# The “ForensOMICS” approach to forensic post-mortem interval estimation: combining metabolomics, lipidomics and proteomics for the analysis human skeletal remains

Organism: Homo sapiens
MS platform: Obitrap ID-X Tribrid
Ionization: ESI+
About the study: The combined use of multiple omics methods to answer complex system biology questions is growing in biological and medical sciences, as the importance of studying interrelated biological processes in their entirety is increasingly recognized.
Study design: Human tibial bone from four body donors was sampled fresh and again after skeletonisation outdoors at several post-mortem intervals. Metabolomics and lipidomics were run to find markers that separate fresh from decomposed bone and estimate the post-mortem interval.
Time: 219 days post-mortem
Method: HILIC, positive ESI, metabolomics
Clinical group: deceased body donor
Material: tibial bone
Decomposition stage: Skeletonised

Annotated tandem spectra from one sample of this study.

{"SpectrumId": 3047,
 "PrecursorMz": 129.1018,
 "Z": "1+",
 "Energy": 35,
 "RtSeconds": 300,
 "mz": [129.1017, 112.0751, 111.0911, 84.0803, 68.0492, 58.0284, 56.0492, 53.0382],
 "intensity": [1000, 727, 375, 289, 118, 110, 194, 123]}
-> The ion is C6H13N2O+.
Peak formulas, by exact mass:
- 53.0382 C4H5+ loss of C2H8N2O
- 56.0492 C3H6N+ loss of C3H7NO
- 58.0284 C2H4NO+ loss of C4H9N
- 68.0492 C4H6N+ loss of C2H7NO
- 84.0803 C5H10N+ loss of CH3NO
- 111.0911 C6H11N2+ loss of H2O
- 112.0751 C6H10NO+ loss of NH3
- 129.1017 C6H13N2O+ precursor

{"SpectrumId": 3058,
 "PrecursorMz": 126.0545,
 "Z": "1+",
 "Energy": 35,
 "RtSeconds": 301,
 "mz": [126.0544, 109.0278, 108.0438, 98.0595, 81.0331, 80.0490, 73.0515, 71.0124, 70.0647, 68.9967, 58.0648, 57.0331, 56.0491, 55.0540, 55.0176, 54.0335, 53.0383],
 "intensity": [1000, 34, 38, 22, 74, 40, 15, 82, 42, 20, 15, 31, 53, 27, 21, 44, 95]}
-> The ion is C6H8NO2+.
Peak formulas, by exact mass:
- 53.0383 C4H5+ loss of C2H3NO2
- 54.0335 C3H4N+ loss of C3H4O2
- 55.0176 C3H3O+ loss of C3H5NO
- 55.0540 C4H7+ loss of C2HNO2
- 56.0491 C3H6N+ loss of C3H2O2
- 57.0331 C3H5O+ loss of C3H3NO
- 68.9967 C3HO2+ loss of C3H7N
- 70.0647 C4H8N+ loss of C2O2
- 71.0124 C3H3O2+ loss of C3H5N
- 80.0490 C5H6N+ loss of CH2O2
- 81.0331 C5H5O+ loss of CH3NO
- 98.0595 C5H8NO+ loss of CO
- 108.0438 C6H6NO+ loss of H2O
- 109.0278 C6H5O2+ loss of NH3
- 126.0544 C6H8NO2+ precursor

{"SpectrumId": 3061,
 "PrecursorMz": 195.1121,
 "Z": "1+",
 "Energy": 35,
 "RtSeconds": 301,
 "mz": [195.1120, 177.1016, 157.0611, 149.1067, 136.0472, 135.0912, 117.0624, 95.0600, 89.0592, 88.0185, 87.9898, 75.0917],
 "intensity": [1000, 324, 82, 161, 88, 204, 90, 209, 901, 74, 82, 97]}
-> The ion is C10H15N2O2+.
Chance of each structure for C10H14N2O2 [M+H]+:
- 3-(4,5,6,7-tetrahydro-1H-indazol-3-yl)propanoic acid, O=C(O)CCc1n[nH]c2c1CCCC2, p=0.25
- Laccarin, CC(O)=C1C(O)=NC2C1=NCCC2C, p=0.05
- 6-pyrazin-2-ylhexanoic acid, O=C(O)CCCCCc1cnccn1, p=0.03
- other, p=0.67
Peak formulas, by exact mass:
- 75.0917 C3H11N2+
- 95.0600 C5H7N2+
- 135.0912 C8H11N2+ loss of C2H4O2
- 149.1067 C9H13N2+ loss of CH2O2
- 177.1016 C10H13N2O+ loss of H2O
- 195.1120 C10H15N2O2+ precursor

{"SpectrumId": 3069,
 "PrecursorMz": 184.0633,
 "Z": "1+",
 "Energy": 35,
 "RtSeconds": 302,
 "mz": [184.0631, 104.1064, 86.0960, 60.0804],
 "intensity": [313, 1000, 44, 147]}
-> The ion is C5H14NO4S+. Class: Organic sulfuric acids and derivatives.
Peak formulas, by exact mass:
- 60.0804 C3H10N+
- 86.0960 C5H12N+ loss of H2O4S
- 104.1064 C5H14NO+ loss of SO3
- 184.0631 C5H14NO4S+ precursor

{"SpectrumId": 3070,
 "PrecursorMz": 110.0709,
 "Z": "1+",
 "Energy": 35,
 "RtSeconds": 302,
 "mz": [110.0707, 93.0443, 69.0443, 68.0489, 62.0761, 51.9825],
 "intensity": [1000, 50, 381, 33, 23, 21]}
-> The ion is C5H8N3+.
Peak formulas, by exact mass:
- 68.0489 C4H6N+ loss of CH2N2
- 69.0443 C3H5N2+ loss of C2H3N
- 93.0443 C5H5N2+ loss of NH3
- 110.0707 C5H8N3+ precursor
